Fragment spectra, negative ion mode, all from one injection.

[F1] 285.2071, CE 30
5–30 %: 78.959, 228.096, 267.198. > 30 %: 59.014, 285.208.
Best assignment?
Composition C16H29O4-; not identified further. Observed at 51 s.
Assigned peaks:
285.208: C16H29O4- (precursor)
59.014: C2H3O2-

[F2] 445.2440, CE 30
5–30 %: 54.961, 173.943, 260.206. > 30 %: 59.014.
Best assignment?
Composition C22H37O9-; not identified further. This ion alone may not settle the call. Observed at 47 s.
Assigned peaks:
59.014: C2H3O2-

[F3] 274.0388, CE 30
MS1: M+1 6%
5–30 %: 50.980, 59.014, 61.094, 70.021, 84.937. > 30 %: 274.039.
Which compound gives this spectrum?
Unassigned. Observed at 39 s.

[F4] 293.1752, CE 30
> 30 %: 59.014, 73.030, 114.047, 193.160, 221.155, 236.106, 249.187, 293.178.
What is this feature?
Composition C17H25O4-; not identified further. Observed at 50 s.
Assigned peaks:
293.178: C17H25O4- (precursor)
236.106: C13H16O4-•
221.155: C14H21O2- loss of C3H4O2
193.160: C13H21O-
114.047: C9H6-•
73.030: C3H5O2-
59.014: C2H3O2-

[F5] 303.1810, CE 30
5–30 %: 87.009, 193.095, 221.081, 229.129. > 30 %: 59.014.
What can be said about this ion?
Composition C15H27O6-; not identified further. Observed at 41 s.
Assigned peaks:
87.009: C3H3O3-
59.014: C2H3O2-

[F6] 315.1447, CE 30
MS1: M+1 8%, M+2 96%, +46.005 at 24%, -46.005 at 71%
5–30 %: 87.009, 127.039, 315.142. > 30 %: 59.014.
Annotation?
Composition C15H23O7-; not identified further. Observed at 51 s.
Assigned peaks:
315.142: C15H23O7- (precursor)
127.039: C6H7O3-
87.009: C3H3O3-
59.014: C2H3O2-

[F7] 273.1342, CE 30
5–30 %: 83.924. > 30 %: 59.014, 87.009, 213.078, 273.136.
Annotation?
Composition C13H21O6-; not identified further. Observed at 49 s.
Assigned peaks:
273.136: C13H21O6- (precursor)
213.078: C10H13O5- loss of C3H8O
87.009: C3H3O3-
59.014: C2H3O2-

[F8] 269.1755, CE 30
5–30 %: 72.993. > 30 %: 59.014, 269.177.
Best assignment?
Composition C15H25O4-; not identified further. Observed at 49 s.
Assigned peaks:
269.177: C15H25O4- (precursor)
72.993: C2HO3-
59.014: C2H3O2-

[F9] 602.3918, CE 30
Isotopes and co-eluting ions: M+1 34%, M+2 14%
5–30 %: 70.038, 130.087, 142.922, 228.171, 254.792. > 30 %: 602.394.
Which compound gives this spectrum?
No annotation. Observed at 49 s.

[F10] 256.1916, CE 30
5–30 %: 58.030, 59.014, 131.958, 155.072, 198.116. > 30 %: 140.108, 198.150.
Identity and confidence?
Composition C14H26NO3-; not identified further. Observed at 48 s.
Assigned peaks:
198.150: C11H20NO2- loss of C3H6O
155.072: C8H11O3-
140.108: C8H14NO-
59.014: C2H3O2-
58.030: C2H4NO-

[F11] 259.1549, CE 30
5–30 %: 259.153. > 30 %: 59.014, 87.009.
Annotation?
Composition C13H23O5-; not identified further. Observed at 47 s.
Assigned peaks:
259.153: C13H23O5- (precursor)
87.009: C3H3O3-
59.014: C2H3O2-

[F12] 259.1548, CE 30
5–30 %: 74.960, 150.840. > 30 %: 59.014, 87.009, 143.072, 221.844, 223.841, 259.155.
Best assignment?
Composition C13H23O5-; not identified further. Observed at 40 s.
Assigned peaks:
259.155: C13H23O5- (precursor)
143.072: C7H11O3-
87.009: C3H3O3-
59.014: C2H3O2-

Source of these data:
Sample origin: Caenorhabditis elegans
Mass spectrometer: Thermo Orbitrap ID-X Tribrid
Run details: time: day 1 adult; material: whole worms (day 1 adults); medium: NGM plates with OP50, 51 mM NaCl; genotype: wild type; method: negative mode lipidomics, C18; chromatography: Reversed phase; Thermo Accucore Vanquish C18+ UHPLC (100 x 2.1mm, 1.5um)
Project: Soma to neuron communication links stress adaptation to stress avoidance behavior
